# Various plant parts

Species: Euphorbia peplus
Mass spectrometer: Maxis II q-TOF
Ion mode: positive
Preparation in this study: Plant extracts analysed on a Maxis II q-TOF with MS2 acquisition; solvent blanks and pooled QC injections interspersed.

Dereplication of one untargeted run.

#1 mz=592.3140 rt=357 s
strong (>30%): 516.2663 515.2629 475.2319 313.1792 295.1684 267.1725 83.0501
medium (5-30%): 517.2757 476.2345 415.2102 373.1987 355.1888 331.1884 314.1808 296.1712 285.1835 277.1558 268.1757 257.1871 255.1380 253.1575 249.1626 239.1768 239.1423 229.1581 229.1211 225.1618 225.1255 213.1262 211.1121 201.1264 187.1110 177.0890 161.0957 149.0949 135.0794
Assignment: Fragments: 515.2629 C29H39O8+, 475.2319 C26H35O8+, 313.1792 C20H25O3+, 295.1684 C20H23O2+. Ion C31H46NO10+, likely [M+NH4]+ of C31H42O10; structure open.

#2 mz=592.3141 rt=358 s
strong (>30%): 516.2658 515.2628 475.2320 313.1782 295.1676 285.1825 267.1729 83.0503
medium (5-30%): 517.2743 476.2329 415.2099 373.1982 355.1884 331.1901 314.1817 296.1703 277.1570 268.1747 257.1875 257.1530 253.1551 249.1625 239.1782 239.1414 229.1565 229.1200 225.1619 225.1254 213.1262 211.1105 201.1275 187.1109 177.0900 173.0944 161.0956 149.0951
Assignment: Assigned ions: 515.2628 C29H39O8+, 475.2320 C26H35O8+, 313.1782 C20H25O3+, 295.1676 C20H23O2+, 267.1729 C19H23O+, 83.0503 C5H7O+. Ion C31H46NO10+, likely [M+NH4]+ of C31H42O10; structure open.

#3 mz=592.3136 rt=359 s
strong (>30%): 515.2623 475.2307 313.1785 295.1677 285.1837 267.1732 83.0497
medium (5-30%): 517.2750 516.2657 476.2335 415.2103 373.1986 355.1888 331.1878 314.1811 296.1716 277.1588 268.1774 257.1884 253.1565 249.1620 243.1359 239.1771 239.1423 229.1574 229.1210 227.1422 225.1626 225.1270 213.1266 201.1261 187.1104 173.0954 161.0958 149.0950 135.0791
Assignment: Ion C31H46NO10+, likely [M+NH4]+ of C31H42O10; structure open.

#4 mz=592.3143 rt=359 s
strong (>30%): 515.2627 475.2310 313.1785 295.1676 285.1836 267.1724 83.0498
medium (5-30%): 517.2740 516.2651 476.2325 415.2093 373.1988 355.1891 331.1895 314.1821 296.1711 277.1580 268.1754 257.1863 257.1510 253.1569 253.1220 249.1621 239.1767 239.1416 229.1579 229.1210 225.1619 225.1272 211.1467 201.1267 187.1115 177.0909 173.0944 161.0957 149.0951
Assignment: Fragments: 515.2627 C29H39O8+, 475.2310 C26H35O8+, 313.1785 C20H25O3+, 295.1676 C20H23O2+, 267.1724 C19H23O+, 83.0498 C5H7O+. Ion C31H46NO10+, likely [M+NH4]+ of C31H42O10; structure open.

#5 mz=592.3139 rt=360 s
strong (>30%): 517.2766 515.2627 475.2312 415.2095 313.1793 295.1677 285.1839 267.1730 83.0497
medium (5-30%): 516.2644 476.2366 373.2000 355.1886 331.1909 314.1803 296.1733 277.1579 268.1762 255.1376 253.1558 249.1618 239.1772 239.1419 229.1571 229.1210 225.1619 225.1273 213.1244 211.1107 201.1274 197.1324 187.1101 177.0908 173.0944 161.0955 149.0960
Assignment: Ion C31H46NO10+, likely [M+NH4]+ of C31H42O10; structure open.

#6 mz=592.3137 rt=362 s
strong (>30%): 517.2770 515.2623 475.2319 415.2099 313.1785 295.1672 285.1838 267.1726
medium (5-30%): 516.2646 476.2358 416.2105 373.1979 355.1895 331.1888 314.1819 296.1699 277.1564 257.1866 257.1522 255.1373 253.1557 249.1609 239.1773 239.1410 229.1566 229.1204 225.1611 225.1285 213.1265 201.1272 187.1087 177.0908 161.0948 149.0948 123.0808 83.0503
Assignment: Ion C31H46NO10+, likely [M+NH4]+ of C31H42O10; structure open.

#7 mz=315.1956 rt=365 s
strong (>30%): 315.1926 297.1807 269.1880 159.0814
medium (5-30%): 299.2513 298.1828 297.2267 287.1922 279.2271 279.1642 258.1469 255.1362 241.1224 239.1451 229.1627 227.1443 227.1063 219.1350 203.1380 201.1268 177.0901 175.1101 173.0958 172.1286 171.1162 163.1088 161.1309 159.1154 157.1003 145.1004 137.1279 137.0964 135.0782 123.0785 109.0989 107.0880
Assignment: Assigned ions: 297.1807 C20H25O2+, 269.1880 C19H25O+. The ion is C20H27O3+.

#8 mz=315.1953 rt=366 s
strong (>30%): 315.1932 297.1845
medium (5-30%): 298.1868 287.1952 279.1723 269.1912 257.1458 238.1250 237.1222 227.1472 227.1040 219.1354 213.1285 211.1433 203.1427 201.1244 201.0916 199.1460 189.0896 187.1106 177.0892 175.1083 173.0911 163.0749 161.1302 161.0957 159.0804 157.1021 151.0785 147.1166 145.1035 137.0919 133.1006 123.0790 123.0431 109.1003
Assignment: The ion is C20H27O3+.

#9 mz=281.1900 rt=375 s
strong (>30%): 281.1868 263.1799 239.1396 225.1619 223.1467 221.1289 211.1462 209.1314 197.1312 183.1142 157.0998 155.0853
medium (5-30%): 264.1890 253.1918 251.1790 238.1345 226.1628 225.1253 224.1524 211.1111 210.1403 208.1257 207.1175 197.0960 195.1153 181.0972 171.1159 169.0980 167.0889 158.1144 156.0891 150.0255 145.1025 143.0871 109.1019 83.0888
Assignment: The ion is C20H25O+.

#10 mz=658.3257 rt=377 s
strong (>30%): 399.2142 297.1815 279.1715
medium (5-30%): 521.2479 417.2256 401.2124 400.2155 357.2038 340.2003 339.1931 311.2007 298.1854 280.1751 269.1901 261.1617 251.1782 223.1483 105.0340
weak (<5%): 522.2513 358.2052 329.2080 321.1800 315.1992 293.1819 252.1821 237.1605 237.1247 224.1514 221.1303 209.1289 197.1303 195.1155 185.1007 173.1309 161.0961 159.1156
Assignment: Peaks explained: 399.2142 C24H31O5+, 339.1931 C22H27O3+, 297.1815 C20H25O2+, 279.1715 C20H23O+, 251.1782 C19H23+, 105.0340 C7H5O+. Ion C35H48NO11+, likely [M+NH4]+ of C35H44O11; structure open.

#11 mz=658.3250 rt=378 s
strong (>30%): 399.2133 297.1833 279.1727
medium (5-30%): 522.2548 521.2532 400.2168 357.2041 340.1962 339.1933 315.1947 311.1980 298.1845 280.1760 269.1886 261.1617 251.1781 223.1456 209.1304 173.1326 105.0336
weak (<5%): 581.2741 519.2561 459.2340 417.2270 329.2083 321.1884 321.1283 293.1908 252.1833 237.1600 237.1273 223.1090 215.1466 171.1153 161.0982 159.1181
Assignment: Ion C35H48NO11+, likely [M+NH4]+ of C35H44O11; structure open.

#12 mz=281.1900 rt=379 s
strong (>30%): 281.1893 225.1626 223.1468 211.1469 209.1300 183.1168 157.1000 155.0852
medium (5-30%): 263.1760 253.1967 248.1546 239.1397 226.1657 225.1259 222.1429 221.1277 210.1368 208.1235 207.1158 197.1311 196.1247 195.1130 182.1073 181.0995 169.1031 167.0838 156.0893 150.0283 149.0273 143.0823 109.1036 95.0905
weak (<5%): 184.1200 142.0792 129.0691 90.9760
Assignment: Assigned ions: 225.1626 C17H21+, 223.1468 C17H19+, 209.1300 C16H17+, 157.1000 C12H13+. The ion is C20H25O+.

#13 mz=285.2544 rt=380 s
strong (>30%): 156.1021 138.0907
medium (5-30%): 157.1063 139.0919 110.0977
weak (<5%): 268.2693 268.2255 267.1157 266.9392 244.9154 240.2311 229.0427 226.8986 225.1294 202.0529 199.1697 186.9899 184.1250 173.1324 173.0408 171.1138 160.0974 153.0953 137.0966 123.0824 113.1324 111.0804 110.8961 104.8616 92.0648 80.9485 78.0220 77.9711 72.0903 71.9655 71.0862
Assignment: Ion C16H33N2O2+, likely [M+NH4]+ of C16H29NO2; structure open.
Structure candidates for C16H29NO2 [M+NH4]+, most likely first: CCCCCCCCOC(=O)CCCCCCC#N (in silico): 0.14; CCCCC(CC)COC(=O)CCCCCCC#N (in silico): 0.05; not listed: 0.81

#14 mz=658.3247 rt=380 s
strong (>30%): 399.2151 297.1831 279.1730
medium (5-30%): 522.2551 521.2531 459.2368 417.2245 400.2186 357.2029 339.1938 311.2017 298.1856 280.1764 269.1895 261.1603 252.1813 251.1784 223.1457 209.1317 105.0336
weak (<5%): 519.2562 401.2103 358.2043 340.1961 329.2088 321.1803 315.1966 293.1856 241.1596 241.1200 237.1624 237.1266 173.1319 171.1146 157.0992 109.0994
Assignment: Ion C35H48NO11+, likely [M+NH4]+ of C35H44O11; structure open.

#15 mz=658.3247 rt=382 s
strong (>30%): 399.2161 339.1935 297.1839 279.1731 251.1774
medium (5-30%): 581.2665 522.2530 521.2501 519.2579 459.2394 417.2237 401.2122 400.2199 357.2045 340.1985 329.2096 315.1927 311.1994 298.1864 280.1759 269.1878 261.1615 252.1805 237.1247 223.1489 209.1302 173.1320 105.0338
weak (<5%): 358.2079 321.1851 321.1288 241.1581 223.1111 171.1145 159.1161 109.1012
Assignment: Ion C35H48NO11+, likely [M+NH4]+ of C35H44O11; structure open.

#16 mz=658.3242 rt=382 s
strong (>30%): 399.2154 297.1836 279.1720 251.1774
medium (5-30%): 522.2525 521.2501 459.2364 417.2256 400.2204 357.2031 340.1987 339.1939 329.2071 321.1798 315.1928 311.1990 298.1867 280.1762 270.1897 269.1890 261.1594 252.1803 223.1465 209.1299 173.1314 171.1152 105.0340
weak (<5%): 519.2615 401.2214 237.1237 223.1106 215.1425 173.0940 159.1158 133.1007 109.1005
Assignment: Ion C35H48NO11+, likely [M+NH4]+ of C35H44O11; structure open.

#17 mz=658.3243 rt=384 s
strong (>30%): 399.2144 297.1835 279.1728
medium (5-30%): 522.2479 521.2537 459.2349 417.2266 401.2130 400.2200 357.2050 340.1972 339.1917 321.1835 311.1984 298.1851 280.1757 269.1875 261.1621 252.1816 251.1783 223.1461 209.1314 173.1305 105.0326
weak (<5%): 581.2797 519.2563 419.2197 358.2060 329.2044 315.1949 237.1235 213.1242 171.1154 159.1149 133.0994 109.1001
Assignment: Ion C35H48NO11+, likely [M+NH4]+ of C35H44O11; structure open.

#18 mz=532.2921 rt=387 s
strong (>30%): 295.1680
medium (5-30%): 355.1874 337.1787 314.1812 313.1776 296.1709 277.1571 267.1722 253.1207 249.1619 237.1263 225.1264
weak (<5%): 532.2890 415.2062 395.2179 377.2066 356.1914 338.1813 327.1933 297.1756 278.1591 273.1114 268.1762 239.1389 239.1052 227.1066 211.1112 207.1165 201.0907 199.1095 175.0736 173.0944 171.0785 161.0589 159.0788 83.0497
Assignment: Assigned ions: 313.1776 C20H25O3+, 295.1680 C20H23O2+, 277.1571 C20H21O+, 267.1722 C19H23O+. Ion C29H42NO8+, likely [M+NH4]+ of C29H38O8; structure open. Class: Prenol lipids.
